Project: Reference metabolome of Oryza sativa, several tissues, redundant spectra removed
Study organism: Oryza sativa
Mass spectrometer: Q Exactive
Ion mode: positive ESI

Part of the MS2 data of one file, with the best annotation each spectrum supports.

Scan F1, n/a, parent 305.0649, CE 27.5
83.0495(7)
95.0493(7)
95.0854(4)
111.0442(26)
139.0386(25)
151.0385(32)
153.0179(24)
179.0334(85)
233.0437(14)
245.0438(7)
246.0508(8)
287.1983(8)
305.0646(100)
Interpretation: Ion C15H13O7+, likely [M+H]+ of C15H12O7; structure open.
Peak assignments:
- m/z 305.0646 precursor
- m/z 245.0438 C13H9O5+ (loss of C2H4O2)
- m/z 233.0437 C12H9O5+ (loss of C3H4O2)
- m/z 179.0334 C9H7O4+ (loss of C6H6O3)
- m/z 153.0179 C7H5O4+ (loss of C8H8O3)
- m/z 151.0385 C8H7O3+ (loss of C7H6O4)
- m/z 139.0386 C7H7O3+ (loss of C8H6O4)
- m/z 111.0442 C6H7O2+ (loss of C9H6O5)
- m/z 95.0493 C6H7O+
- m/z 83.0495 C5H7O+

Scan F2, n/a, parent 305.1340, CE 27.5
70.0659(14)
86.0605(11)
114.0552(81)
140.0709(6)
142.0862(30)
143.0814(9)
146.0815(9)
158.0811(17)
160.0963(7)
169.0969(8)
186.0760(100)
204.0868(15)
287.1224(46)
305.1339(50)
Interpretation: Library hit: Deoxymugineic acid (DMA); C12H20N2O7; [M+H]+; OC(=O)C1CCN1CCC(NCCC(O)C(=O)O)C(=O)O.
Peak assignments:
- m/z 305.1339 precursor
- m/z 204.0868 C8H14NO5+ from *CCC(NCCC(O)C(=O)O)C(=O)O
- m/z 186.0760 C8H12NO4+ from *C(CCN1CCC1C(=O)O)C(=O)O
- m/z 169.0969 C8H13N2O2+ (loss of C4H8O5)
- m/z 160.0963 C7H14NO3+ (loss of C5H7NO4)
- m/z 158.0811 C7H12NO3+ (loss of C5H9NO4)
- m/z 146.0815 C6H12NO3+ (loss of C6H9NO4)
- m/z 142.0862 C7H12NO2+ (loss of C5H9NO5)
- m/z 140.0709 C7H10NO2+ (loss of C5H11NO5)
- m/z 114.0552 C5H8NO2+ from *CN1CCC1C(=O)O
- m/z 86.0605 C4H8NO+
- m/z 70.0659 C4H8N+

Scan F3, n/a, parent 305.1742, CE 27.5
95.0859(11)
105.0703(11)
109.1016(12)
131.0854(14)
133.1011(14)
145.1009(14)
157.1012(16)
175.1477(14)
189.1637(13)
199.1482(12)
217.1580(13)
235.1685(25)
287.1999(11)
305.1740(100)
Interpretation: Composition C18H25O4+; not identified further.
Peak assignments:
- m/z 305.1740 precursor
- m/z 235.1685 C15H23O2+ (loss of C3H2O2)
- m/z 217.1580 C15H21O+ (loss of C3H4O3)
- m/z 199.1482 C15H19+ (loss of C3H6O4)
- m/z 189.1637 C14H21+ (loss of C4H4O4)
- m/z 175.1477 C13H19+ (loss of C5H6O4)
- m/z 157.1012 C12H13+ (loss of C6H12O4)
- m/z 145.1009 C11H13+ (loss of C7H12O4)
- m/z 133.1011 C10H13+ (loss of C8H12O4)
- m/z 131.0854 C10H11+ (loss of C8H14O4)
- m/z 109.1016 C8H13+ (loss of C10H12O4)
- m/z 105.0703 C8H9+
- m/z 95.0859 C7H11+

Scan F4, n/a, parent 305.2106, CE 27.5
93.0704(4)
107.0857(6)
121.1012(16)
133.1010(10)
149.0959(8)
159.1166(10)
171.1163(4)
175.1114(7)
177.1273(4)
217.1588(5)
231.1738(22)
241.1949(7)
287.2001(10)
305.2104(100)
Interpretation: Composition C19H29O3+; not identified further.
Peak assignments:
- m/z 305.2104 precursor
- m/z 287.2001 C19H27O2+ (loss of H2O)
- m/z 241.1949 C18H25+ (loss of CH2O2 + H2O)
- m/z 231.1738 C16H23O+ (loss of C3H6O2)
- m/z 217.1588 C15H21O+ (loss of C4H8O2)
- m/z 177.1273 C12H17O+ (loss of C7H12O2)
- m/z 175.1114 C12H15O+ (loss of C7H14O2)
- m/z 171.1163 C13H15+ (loss of C6H14O3)
- m/z 159.1166 C12H15+ (loss of C7H14O3)
- m/z 149.0959 C10H13O+ (loss of C9H16O2)
- m/z 133.1010 C10H13+ (loss of C9H16O3)
- m/z 121.1012 C9H13+ (loss of C10H16O3)
- m/z 107.0857 C8H11+ (loss of C11H18O3)
- m/z 93.0704 C7H9+

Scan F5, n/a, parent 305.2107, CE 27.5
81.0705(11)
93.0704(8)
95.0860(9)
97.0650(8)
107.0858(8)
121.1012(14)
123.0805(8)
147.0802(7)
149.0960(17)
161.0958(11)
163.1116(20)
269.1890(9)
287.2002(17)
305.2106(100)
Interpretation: Ion C19H29O3+, likely [M+H]+ of C19H28O3; structure open.
Peak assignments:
- m/z 305.2106 precursor
- m/z 287.2002 C19H27O2+ (loss of H2O)
- m/z 269.1890 C19H25O+ (loss of 2 H2O)
- m/z 163.1116 C11H15O+ (loss of C8H14O2)
- m/z 161.0958 C11H13O+ (loss of C8H16O2)
- m/z 149.0960 C10H13O+ (loss of C9H16O2)
- m/z 147.0802 C10H11O+ (loss of C9H18O2)
- m/z 123.0805 C8H11O+ (loss of C11H18O2)
- m/z 121.1012 C9H13+ (loss of C10H16O3)
- m/z 107.0858 C8H11+ (loss of C11H18O3)
- m/z 97.0650 C6H9O+
- m/z 95.0860 C7H11+
- m/z 93.0704 C7H9+
- m/z 81.0705 C6H9+
Ranked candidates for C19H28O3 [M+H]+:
- 11beta,17beta-dihydroxyandrost-4-ene-3-one, CC12CCC(=O)C=C1CCC1C2C(O)CC2(C)C(O)CCC12 (0.40)
- not listed (0.60)

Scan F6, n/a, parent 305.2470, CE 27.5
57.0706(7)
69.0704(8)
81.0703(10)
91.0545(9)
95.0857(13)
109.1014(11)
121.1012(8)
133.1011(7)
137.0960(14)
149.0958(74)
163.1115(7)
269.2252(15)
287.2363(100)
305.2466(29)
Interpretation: Ion C20H33O2+, likely [M+H]+ of C20H32O2; structure open.
Peak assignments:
- m/z 305.2466 precursor
- m/z 287.2363 C20H31O+ (loss of H2O)
- m/z 163.1115 C11H15O+ (loss of C9H18O)
- m/z 149.0958 C10H13O+ (loss of C10H20O)
- m/z 137.0960 C9H13O+ (loss of C11H20O)
- m/z 133.1011 C10H13+ (loss of C10H20O2)
- m/z 121.1012 C9H13+ (loss of C11H20O2)
- m/z 109.1014 C8H13+ (loss of C12H20O2)
- m/z 95.0857 C7H11+
- m/z 91.0545 C7H7+
- m/z 81.0703 C6H9+
- m/z 69.0704 C5H9+
- m/z 57.0706 C4H9+

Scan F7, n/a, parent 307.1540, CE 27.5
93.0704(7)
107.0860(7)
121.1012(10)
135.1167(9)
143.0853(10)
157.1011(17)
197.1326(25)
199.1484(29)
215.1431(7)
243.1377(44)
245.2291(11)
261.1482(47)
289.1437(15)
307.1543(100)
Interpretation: Composition C17H23O5+; not identified further.
Peak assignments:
- m/z 307.1543 precursor
- m/z 289.1437 C17H21O4+ (loss of H2O)
- m/z 261.1482 C16H21O3+ (loss of CH2O2)
- m/z 243.1377 C16H19O2+ (loss of CH2O2 + H2O)
- m/z 215.1431 C15H19O+ (loss of C2H4O4)
- m/z 199.1484 C15H19+ (loss of C2H4O5)
- m/z 197.1326 C15H17+ (loss of C2H6O5)
- m/z 157.1011 C12H13+ (loss of C5H10O5)
- m/z 143.0853 C11H11+ (loss of C6H12O5)
- m/z 135.1167 C10H15+ (loss of C7H8O5)
- m/z 121.1012 C9H13+ (loss of C8H10O5)
- m/z 107.0860 C8H11+
- m/z 93.0704 C7H9+

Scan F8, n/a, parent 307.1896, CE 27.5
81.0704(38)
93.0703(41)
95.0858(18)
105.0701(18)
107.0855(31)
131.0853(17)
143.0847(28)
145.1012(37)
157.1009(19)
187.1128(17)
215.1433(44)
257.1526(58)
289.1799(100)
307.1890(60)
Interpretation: Composition C18H27O4+; not identified further.
Peak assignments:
- m/z 307.1890 precursor
- m/z 289.1799 C18H25O3+ (loss of H2O)
- m/z 215.1433 C15H19O+ (loss of C3H8O3)
- m/z 187.1128 C13H15O+ (loss of C5H12O3)
- m/z 157.1009 C12H13+ (loss of C6H14O4)
- m/z 145.1012 C11H13+ (loss of C7H14O4)
- m/z 143.0847 C11H11+ (loss of C7H16O4)
- m/z 131.0853 C10H11+ (loss of C8H16O4)
- m/z 107.0855 C8H11+
- m/z 105.0701 C8H9+
- m/z 95.0858 C7H11+
- m/z 93.0703 C7H9+
- m/z 81.0704 C6H9+
Ranked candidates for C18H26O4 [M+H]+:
- COC(=O)CCC1(C)C(C)CCC23COC(=O)C2=CCCC31 (0.09)
- COC(C=CC1(C)C=CC(=O)O1)C(C)=CCCC(C)C(C)=O (0.04)
- not listed (0.87)

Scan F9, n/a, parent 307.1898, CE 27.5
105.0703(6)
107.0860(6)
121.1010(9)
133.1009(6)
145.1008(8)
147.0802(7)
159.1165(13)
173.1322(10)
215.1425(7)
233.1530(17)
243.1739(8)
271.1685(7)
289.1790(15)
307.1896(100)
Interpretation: Composition C18H27O4+; not identified further.
Peak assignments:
- m/z 307.1896 precursor
- m/z 289.1790 C18H25O3+ (loss of H2O)
- m/z 271.1685 C18H23O2+ (loss of 2 H2O)
- m/z 243.1739 C17H23O+ (loss of CH2O2 + H2O)
- m/z 233.1530 C15H21O2+ (loss of C3H6O2)
- m/z 215.1425 C15H19O+ (loss of C3H8O3)
- m/z 173.1322 C13H17+ (loss of C5H10O4)
- m/z 159.1165 C12H15+ (loss of C6H12O4)
- m/z 147.0802 C10H11O+ (loss of C8H16O3)
- m/z 145.1008 C11H13+ (loss of C7H14O4)
- m/z 133.1009 C10H13+ (loss of C8H14O4)
- m/z 121.1010 C9H13+ (loss of C9H14O4)
- m/z 107.0860 C8H11+
- m/z 105.0703 C8H9+

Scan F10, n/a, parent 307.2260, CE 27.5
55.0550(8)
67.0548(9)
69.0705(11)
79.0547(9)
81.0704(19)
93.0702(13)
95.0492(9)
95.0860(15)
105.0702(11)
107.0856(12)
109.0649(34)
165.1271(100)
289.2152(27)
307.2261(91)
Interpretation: Composition C19H31O3+; not identified further.
Peak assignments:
- m/z 307.2261 precursor
- m/z 289.2152 C19H29O2+ (loss of H2O)
- m/z 165.1271 C11H17O+ (loss of C8H14O2)
- m/z 109.0649 C7H9O+ (loss of C12H22O2)
- m/z 107.0856 C8H11+
- m/z 105.0702 C8H9+
- m/z 95.0860 C7H11+
- m/z 95.0492 C6H7O+
- m/z 93.0702 C7H9+
- m/z 81.0704 C6H9+
- m/z 79.0547 C6H7+
- m/z 69.0705 C5H9+
- m/z 67.0548 C5H7+
- m/z 55.0550 C4H7+
Ranked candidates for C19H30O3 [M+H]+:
- 9-(3-methyl-5-pentylfuran-2-yl)non-8-enoic acid, CCCCCc1cc(C)c(C=CCCCCCCC(=O)O)o1 (0.17)
- not listed (0.83)

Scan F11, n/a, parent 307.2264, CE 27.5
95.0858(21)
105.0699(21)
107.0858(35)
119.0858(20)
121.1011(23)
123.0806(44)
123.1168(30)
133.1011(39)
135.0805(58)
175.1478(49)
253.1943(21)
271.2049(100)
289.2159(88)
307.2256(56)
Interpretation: Composition C19H31O3+; not identified further.
Peak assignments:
- m/z 307.2256 precursor
- m/z 289.2159 C19H29O2+ (loss of H2O)
- m/z 271.2049 C19H27O+ (loss of 2 H2O)
- m/z 253.1943 C19H25+ (loss of 3 H2O)
- m/z 175.1478 C13H19+ (loss of C6H12O3)
- m/z 135.0805 C9H11O+ (loss of C10H20O2)
- m/z 133.1011 C10H13+ (loss of C9H18O3)
- m/z 123.1168 C9H15+ (loss of C10H16O3)
- m/z 123.0806 C8H11O+ (loss of C11H20O2)
- m/z 121.1011 C9H13+ (loss of C10H18O3)
- m/z 119.0858 C9H11+ (loss of C10H20O3)
- m/z 107.0858 C8H11+
- m/z 105.0699 C8H9+
- m/z 95.0858 C7H11+

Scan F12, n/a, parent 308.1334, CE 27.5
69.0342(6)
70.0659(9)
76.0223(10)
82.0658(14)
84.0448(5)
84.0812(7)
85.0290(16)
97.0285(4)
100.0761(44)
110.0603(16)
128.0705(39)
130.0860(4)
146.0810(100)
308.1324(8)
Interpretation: Ion C12H22NO8+, likely [M+H]+ of C12H21NO8; structure open.
Peak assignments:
- m/z 308.1324 precursor
- m/z 146.0810 C6H12NO3+ (loss of C6H10O5)
- m/z 130.0860 C6H12NO2+ (loss of C6H10O6)
- m/z 128.0705 C6H10NO2+ (loss of C6H12O6)
- m/z 110.0603 C6H8NO+ (loss of C6H14O7)
- m/z 100.0761 C5H10NO+
- m/z 97.0285 C5H5O2+
- m/z 85.0290 C4H5O2+
- m/z 84.0812 C5H10N+
- m/z 84.0448 C4H6NO+
- m/z 82.0658 C5H8N+
- m/z 70.0659 C4H8N+
- m/z 69.0342 C4H5O+

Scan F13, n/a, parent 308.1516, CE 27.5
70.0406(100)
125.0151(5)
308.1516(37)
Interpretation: [M+H]+ of C16H22ClN3O: Tebuconazole, CC(C)(C)C(O)(CCc1ccc(Cl)cc1)Cn1cncn1.
Peak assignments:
- m/z 308.1516 precursor
- m/z 125.0151 C7H6Cl+ chlorobenzyl
Ranked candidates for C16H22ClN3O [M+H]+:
- Tebuconazole, CC(C)(C)C(O)(CCc1ccc(Cl)cc1)Cn1cncn1 (1.00)
- not listed (0.00)

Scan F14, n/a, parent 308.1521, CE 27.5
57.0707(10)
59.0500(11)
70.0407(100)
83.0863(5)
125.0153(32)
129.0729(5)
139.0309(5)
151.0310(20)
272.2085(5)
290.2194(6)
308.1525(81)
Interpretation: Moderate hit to Tebuconazole, CC(C)(C)C(O)(CCc1ccc(Cl)cc1)Cn1cncn1; C16H22ClN3O as [M+H]+. The formula is firmer than the structure.
Peak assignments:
- m/z 308.1525 precursor
- m/z 151.0310 C9H8Cl+ (loss of C7H15N3O)
- m/z 139.0309 C8H8Cl+ (loss of C8H15N3O)
- m/z 125.0153 C7H6Cl+ (loss of C9H17N3O)
- m/z 83.0863 C6H11+
- m/z 59.0500 C3H7O+
- m/z 57.0707 C4H9+

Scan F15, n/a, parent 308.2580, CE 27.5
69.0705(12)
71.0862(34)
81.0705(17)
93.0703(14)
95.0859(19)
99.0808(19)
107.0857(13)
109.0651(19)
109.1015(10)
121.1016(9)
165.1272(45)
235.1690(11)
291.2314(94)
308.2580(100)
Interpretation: Composition C19H34NO2+; not identified further.
Peak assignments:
- m/z 308.2580 precursor
- m/z 291.2314 C19H31O2+ (loss of NH3)
- m/z 235.1690 C15H23O2+ (loss of C4H11N)
- m/z 165.1272 C11H17O+ (loss of C8H17NO)
- m/z 121.1016 C9H13+ (loss of C10H21NO2)
- m/z 109.1015 C8H13+ (loss of C11H21NO2)
- m/z 109.0651 C7H9O+ (loss of C12H25NO)
- m/z 107.0857 C8H11+
- m/z 99.0808 C6H11O+
- m/z 95.0859 C7H11+
- m/z 93.0703 C7H9+
- m/z 81.0705 C6H9+
- m/z 71.0862 C5H11+
- m/z 69.0705 C5H9+

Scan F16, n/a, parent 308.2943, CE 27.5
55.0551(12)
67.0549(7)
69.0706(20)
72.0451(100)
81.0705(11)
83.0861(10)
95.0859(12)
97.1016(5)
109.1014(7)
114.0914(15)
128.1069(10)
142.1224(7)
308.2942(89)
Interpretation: Composition C20H38NO+; not identified further. Class: Fatty Acyls.
Peak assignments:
- m/z 308.2942 precursor
- m/z 142.1224 C8H16NO+ (loss of C12H22)
- m/z 128.1069 C7H14NO+ (loss of C13H24)
- m/z 114.0914 C6H12NO+ (loss of C14H26)
- m/z 109.1014 C8H13+ (loss of C12H25NO)
- m/z 97.1016 C7H13+
- m/z 95.0859 C7H11+
- m/z 83.0861 C6H11+
- m/z 81.0705 C6H9+
- m/z 72.0451 C3H6NO+
- m/z 69.0706 C5H9+
- m/z 67.0549 C5H7+
- m/z 55.0551 C4H7+

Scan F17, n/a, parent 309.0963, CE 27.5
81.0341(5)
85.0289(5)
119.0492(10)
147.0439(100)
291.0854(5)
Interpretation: Composition C15H17O7+; not identified further.
Peak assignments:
- m/z 291.0854 C15H15O6+ (loss of H2O)
- m/z 147.0439 C9H7O2+ (loss of C6H10O5)
- m/z 119.0492 C8H7O+ (loss of C7H10O6)
- m/z 85.0289 C4H5O2+
- m/z 81.0341 C5H5O+

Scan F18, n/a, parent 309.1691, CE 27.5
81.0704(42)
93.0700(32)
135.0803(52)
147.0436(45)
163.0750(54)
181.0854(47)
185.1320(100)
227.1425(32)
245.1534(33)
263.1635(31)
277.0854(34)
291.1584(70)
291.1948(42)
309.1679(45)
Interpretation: Composition C17H25O5+; not identified further.
Peak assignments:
- m/z 309.1679 precursor
- m/z 291.1584 C17H23O4+ (loss of H2O)
- m/z 263.1635 C16H23O3+ (loss of CH2O2)
- m/z 245.1534 C16H21O2+ (loss of CH2O2 + H2O)
- m/z 227.1425 C16H19O+ (loss of CH6O4)
- m/z 185.1320 C14H17+ (loss of C3H8O5)
- m/z 181.0854 C10H13O3+ (loss of C7H12O2)
- m/z 163.0750 C10H11O2+ (loss of C7H14O3)
- m/z 147.0436 C9H7O2+ (loss of C8H18O3)
- m/z 135.0803 C9H11O+ (loss of C8H14O4)
- m/z 93.0700 C7H9+
- m/z 81.0704 C6H9+

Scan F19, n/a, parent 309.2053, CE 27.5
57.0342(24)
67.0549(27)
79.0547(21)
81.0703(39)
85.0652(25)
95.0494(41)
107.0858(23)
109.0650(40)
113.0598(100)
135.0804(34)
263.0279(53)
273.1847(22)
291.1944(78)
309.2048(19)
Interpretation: Composition C18H29O4+; not identified further.
Peak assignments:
- m/z 309.2048 precursor
- m/z 291.1944 C18H27O3+ (loss of H2O)
- m/z 273.1847 C18H25O2+ (loss of 2 H2O)
- m/z 135.0804 C9H11O+ (loss of C9H18O3)
- m/z 113.0598 C6H9O2+ (loss of C12H20O2)
- m/z 109.0650 C7H9O+
- m/z 107.0858 C8H11+
- m/z 95.0494 C6H7O+
- m/z 85.0652 C5H9O+
- m/z 81.0703 C6H9+
- m/z 79.0547 C6H7+
- m/z 67.0549 C5H7+
- m/z 57.0342 C3H5O+
Ranked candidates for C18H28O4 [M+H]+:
- 9-L1-PhytoP (LMFA02030005), CCC1=C(C=CC(O)CCCCCCCC(=O)O)CCC1=O (0.11)
- not listed (0.89)

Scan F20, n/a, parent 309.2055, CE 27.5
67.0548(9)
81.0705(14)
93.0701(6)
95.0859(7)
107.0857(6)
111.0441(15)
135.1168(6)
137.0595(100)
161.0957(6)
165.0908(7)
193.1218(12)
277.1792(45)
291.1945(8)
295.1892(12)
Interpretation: Composition C18H29O4+; not identified further.
Peak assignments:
- m/z 291.1945 C18H27O3+ (loss of H2O)
- m/z 277.1792 C17H25O3+ (loss of CH4O)
- m/z 193.1218 C12H17O2+ (loss of C6H12O2)
- m/z 165.0908 C10H13O2+ (loss of C8H16O2)
- m/z 161.0957 C11H13O+ (loss of C7H16O3)
- m/z 137.0595 C8H9O2+ (loss of C10H20O2)
- m/z 135.1168 C10H15+ (loss of C8H14O4)
- m/z 111.0441 C6H7O2+ (loss of C12H22O2)
- m/z 107.0857 C8H11+
- m/z 95.0859 C7H11+
- m/z 93.0701 C7H9+
- m/z 81.0705 C6H9+
- m/z 67.0548 C5H7+

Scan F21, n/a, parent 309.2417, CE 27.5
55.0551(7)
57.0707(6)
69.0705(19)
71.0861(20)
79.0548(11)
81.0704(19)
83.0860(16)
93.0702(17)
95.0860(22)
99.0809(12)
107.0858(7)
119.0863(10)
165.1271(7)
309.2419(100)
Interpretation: Level 3: related to FA 18:3;O, with +CH2 (+14.0157 Da). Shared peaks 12, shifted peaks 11. Ion C19H33O3+, neutral C19H32O3. Probably one more CH2 (methylated form or homolog); the site is not known. Treat the relationship as a lead only.
Peak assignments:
- m/z 309.2419 precursor
- m/z 165.1271 C11H17O+ (loss of C8H16O2)
- m/z 119.0863 C9H11+ (loss of C10H22O3)
- m/z 107.0858 C8H11+
- m/z 99.0809 C6H11O+
- m/z 95.0860 C7H11+
- m/z 93.0702 C7H9+
- m/z 83.0860 C6H11+
- m/z 81.0704 C6H9+
- m/z 79.0548 C6H7+
- m/z 71.0861 C5H11+
- m/z 69.0705 C5H9+
- m/z 57.0707 C4H9+
- m/z 55.0551 C4H7+

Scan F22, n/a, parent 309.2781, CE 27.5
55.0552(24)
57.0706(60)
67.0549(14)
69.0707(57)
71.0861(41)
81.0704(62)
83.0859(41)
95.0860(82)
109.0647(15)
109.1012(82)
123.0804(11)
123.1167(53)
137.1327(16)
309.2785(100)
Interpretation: Composition C20H37O2+; not identified further.
Peak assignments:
- m/z 309.2785 precursor
- m/z 137.1327 C10H17+ (loss of C10H20O2)
- m/z 123.1167 C9H15+ (loss of C11H22O2)
- m/z 123.0804 C8H11O+ (loss of C12H26O)
- m/z 109.1012 C8H13+
- m/z 109.0647 C7H9O+
- m/z 95.0860 C7H11+
- m/z 83.0859 C6H11+
- m/z 81.0704 C6H9+
- m/z 71.0861 C5H11+
- m/z 69.0707 C5H9+
- m/z 67.0549 C5H7+
- m/z 57.0706 C4H9+
- m/z 55.0552 C4H7+

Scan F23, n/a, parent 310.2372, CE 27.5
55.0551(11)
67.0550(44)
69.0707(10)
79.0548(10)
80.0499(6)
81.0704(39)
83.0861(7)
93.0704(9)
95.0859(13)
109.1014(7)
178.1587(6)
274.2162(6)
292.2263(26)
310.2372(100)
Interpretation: Composition C18H32NO3+; not identified further.
Peak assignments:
- m/z 310.2372 precursor
- m/z 292.2263 C18H30NO2+ (loss of H2O)
- m/z 274.2162 C18H28NO+ (loss of 2 H2O)
- m/z 178.1587 C12H20N+ (loss of C6H12O3)
- m/z 109.1014 C8H13+
- m/z 95.0859 C7H11+
- m/z 93.0704 C7H9+
- m/z 83.0861 C6H11+
- m/z 81.0704 C6H9+
- m/z 80.0499 C5H6N+
- m/z 79.0548 C6H7+
- m/z 69.0707 C5H9+
- m/z 67.0550 C5H7+
- m/z 55.0551 C4H7+

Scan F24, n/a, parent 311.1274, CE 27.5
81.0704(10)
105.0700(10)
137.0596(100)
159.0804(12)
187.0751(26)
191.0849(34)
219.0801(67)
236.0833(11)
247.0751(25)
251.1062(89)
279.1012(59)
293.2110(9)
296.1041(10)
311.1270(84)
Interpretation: Composition C19H19O4+; not identified further.
Peak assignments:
- m/z 311.1270 precursor
- m/z 279.1012 C18H15O3+ (loss of CH4O)
- m/z 251.1062 C17H15O2+ (loss of C2H4O2)
- m/z 247.0751 C17H11O2+ (loss of C2H8O2)
- m/z 236.0833 C16H12O2+•
- m/z 219.0801 C16H11O+ (loss of C3H8O3)
- m/z 191.0849 C15H11+ (loss of C4H8O4)
- m/z 187.0751 C12H11O2+ (loss of C7H8O2)
- m/z 159.0804 C11H11O+ (loss of C8H8O3)
- m/z 137.0596 C8H9O2+ (loss of C11H10O2)
- m/z 105.0700 C8H9+
- m/z 81.0704 C6H9+

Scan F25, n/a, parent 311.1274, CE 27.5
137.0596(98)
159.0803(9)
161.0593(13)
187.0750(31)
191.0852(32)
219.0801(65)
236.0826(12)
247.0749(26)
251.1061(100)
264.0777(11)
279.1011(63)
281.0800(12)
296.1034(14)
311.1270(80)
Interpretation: Composition C19H19O4+; not identified further.
Peak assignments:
- m/z 311.1270 precursor
- m/z 296.1034 C18H16O4+•
- m/z 281.0800 C17H13O4+ (loss of C2H6)
- m/z 279.1011 C18H15O3+ (loss of CH4O)
- m/z 264.0777 C17H12O3+•
- m/z 251.1061 C17H15O2+ (loss of C2H4O2)
- m/z 247.0749 C17H11O2+ (loss of C2H8O2)
- m/z 236.0826 C16H12O2+•
- m/z 219.0801 C16H11O+ (loss of C3H8O3)
- m/z 191.0852 C15H11+ (loss of C4H8O4)
- m/z 187.0750 C12H11O2+ (loss of C7H8O2)
- m/z 161.0593 C10H9O2+ (loss of C9H10O2)
- m/z 159.0803 C11H11O+ (loss of C8H8O3)
- m/z 137.0596 C8H9O2+ (loss of C11H10O2)

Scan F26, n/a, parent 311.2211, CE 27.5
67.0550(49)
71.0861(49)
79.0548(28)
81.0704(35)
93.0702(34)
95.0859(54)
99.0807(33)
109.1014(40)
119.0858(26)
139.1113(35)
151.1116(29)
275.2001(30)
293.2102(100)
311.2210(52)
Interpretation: Composition C18H31O4+; not identified further.
Peak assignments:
- m/z 311.2210 precursor
- m/z 293.2102 C18H29O3+ (loss of H2O)
- m/z 275.2001 C18H27O2+ (loss of 2 H2O)
- m/z 151.1116 C10H15O+ (loss of C8H16O3)
- m/z 139.1113 C9H15O+ (loss of C9H16O3)
- m/z 119.0858 C9H11+ (loss of C9H20O4)
- m/z 109.1014 C8H13+
- m/z 99.0807 C6H11O+
- m/z 95.0859 C7H11+
- m/z 93.0702 C7H9+
- m/z 81.0704 C6H9+
- m/z 79.0548 C6H7+
- m/z 71.0861 C5H11+
- m/z 67.0550 C5H7+

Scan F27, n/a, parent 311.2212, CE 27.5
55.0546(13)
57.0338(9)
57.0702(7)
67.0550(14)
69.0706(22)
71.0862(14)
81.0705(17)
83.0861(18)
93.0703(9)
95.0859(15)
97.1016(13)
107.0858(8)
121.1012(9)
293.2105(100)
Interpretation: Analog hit: 8-hydroxy-8-(3-octyloxiran-2-yl)octanoic acid | CCCCCCCCC1OC1C(O)CCCCCCC(=O)O | [M+H-H2O]+ | delta +13.9793 | +O -H2. (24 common, 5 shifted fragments) That gives C18H31O4+. Reads as CH2 oxidized to a carbonyl. Treat the relationship as a lead only.
Peak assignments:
- m/z 293.2105 C18H29O3+ (loss of H2O)
- m/z 121.1012 C9H13+ (loss of C9H18O4)
- m/z 107.0858 C8H11+
- m/z 97.1016 C7H13+
- m/z 95.0859 C7H11+
- m/z 93.0703 C7H9+
- m/z 83.0861 C6H11+
- m/z 81.0705 C6H9+
- m/z 71.0862 C5H11+
- m/z 69.0706 C5H9+
- m/z 67.0550 C5H7+
- m/z 57.0702 C4H9+
- m/z 55.0546 C4H7+

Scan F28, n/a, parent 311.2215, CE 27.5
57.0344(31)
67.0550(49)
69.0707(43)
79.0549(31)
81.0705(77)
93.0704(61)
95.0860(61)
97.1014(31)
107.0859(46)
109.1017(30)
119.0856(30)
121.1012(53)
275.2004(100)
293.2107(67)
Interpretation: Composition C18H31O4+; not identified further.
Peak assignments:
- m/z 293.2107 C18H29O3+ (loss of H2O)
- m/z 275.2004 C18H27O2+ (loss of 2 H2O)
- m/z 121.1012 C9H13+ (loss of C9H18O4)
- m/z 119.0856 C9H11+ (loss of C9H20O4)
- m/z 109.1017 C8H13+
- m/z 107.0859 C8H11+
- m/z 97.1014 C7H13+
- m/z 95.0860 C7H11+
- m/z 93.0704 C7H9+
- m/z 81.0705 C6H9+
- m/z 79.0549 C6H7+
- m/z 69.0707 C5H9+
- m/z 67.0550 C5H7+
- m/z 57.0344 C3H5O+

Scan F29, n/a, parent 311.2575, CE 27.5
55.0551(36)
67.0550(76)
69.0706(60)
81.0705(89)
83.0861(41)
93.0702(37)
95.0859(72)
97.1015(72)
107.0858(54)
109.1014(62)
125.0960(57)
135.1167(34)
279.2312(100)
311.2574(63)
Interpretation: Composition C19H35O3+; not identified further.
Peak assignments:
- m/z 311.2574 precursor
- m/z 279.2312 C18H31O2+ (loss of CH4O)
- m/z 135.1167 C10H15+ (loss of C9H20O3)
- m/z 125.0960 C8H13O+ (loss of C11H22O2)
- m/z 109.1014 C8H13+
- m/z 107.0858 C8H11+
- m/z 97.1015 C7H13+
- m/z 95.0859 C7H11+
- m/z 93.0702 C7H9+
- m/z 83.0861 C6H11+
- m/z 81.0705 C6H9+
- m/z 69.0706 C5H9+
- m/z 67.0550 C5H7+
- m/z 55.0551 C4H7+

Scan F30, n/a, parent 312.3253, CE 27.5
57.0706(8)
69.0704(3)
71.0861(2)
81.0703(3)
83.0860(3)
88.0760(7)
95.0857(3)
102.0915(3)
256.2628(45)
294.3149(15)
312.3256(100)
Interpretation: Ion C20H42NO+, likely [M+H]+ of C20H41NO; structure open.
Peak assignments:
- m/z 312.3256 precursor
- m/z 294.3149 C20H40N+ (loss of H2O)
- m/z 256.2628 C16H34NO+ (loss of C4H8)
- m/z 102.0915 C5H12NO+
- m/z 95.0857 C7H11+
- m/z 88.0760 C4H10NO+
- m/z 83.0860 C6H11+
- m/z 81.0703 C6H9+
- m/z 71.0861 C5H11+
- m/z 69.0704 C5H9+
- m/z 57.0706 C4H9+
Ranked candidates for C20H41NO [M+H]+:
- N-butylhexadecanamide, CCCCCCCCCCCCCCCC(=O)NCCCC (0.15)
- Palmitamide, N-isobutyl-, CCCCCCCCCCCCCCCC(=O)NCC(C)C (0.04)
- not listed (0.81)

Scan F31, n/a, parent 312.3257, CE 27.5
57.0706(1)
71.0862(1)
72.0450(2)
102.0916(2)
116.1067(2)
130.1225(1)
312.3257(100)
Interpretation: Tentative composition C20H42NO+.
Peak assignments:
- m/z 312.3257 precursor
- m/z 130.1225 C7H16NO+ (loss of C13H26)
- m/z 116.1067 C6H14NO+ (loss of C14H28)
- m/z 102.0916 C5H12NO+
- m/z 72.0450 C3H6NO+
- m/z 71.0862 C5H11+
- m/z 57.0706 C4H9+
Ranked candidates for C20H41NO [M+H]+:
- N,N-dimethyloctadecanamide, CCCCCCCCCCCCCCCCCC(=O)N(C)C (0.45)
- not listed (0.55)

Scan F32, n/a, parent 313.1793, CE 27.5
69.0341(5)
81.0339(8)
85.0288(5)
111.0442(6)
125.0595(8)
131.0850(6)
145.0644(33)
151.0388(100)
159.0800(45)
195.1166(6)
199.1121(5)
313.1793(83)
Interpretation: Tentative composition C20H25O3+.
Peak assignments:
- m/z 313.1793 precursor
- m/z 199.1121 C14H15O+ (loss of C6H10O2)
- m/z 195.1166 C15H15+ (loss of C5H10O3)
- m/z 159.0800 C11H11O+ (loss of C9H14O2)
- m/z 151.0388 C8H7O3+ (loss of C12H18)
- m/z 145.0644 C10H9O+ (loss of C10H16O2)
- m/z 131.0850 C10H11+ (loss of C10H14O3)
- m/z 125.0595 C7H9O2+ (loss of C13H16O)
- m/z 111.0442 C6H7O2+
- m/z 85.0288 C4H5O2+
- m/z 81.0339 C5H5O+
- m/z 69.0341 C4H5O+

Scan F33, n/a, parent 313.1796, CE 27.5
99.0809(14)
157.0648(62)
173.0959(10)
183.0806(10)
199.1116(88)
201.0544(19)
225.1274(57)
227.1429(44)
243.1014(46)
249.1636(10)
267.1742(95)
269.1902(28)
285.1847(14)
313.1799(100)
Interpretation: Composition C20H25O3+; not identified further.
Peak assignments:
- m/z 313.1799 precursor
- m/z 285.1847 C19H25O2+ (loss of CO)
- m/z 269.1902 C19H25O+ (loss of CO2)
- m/z 267.1742 C19H23O+ (loss of CH2O2)
- m/z 249.1636 C19H21+ (loss of CH2O2 + H2O)
- m/z 243.1014 C15H15O3+ (loss of C5H10)
- m/z 227.1429 C16H19O+ (loss of C4H6O2)
- m/z 225.1274 C16H17O+ (loss of C4H8O2)
- m/z 201.0544 C12H9O3+ (loss of C8H16)
- m/z 199.1116 C14H15O+ (loss of C6H10O2)
- m/z 183.0806 C13H11O+ (loss of C7H14O2)
- m/z 173.0959 C12H13O+ (loss of C8H12O2)
- m/z 157.0648 C11H9O+ (loss of C9H16O2)
- m/z 99.0809 C6H11O+
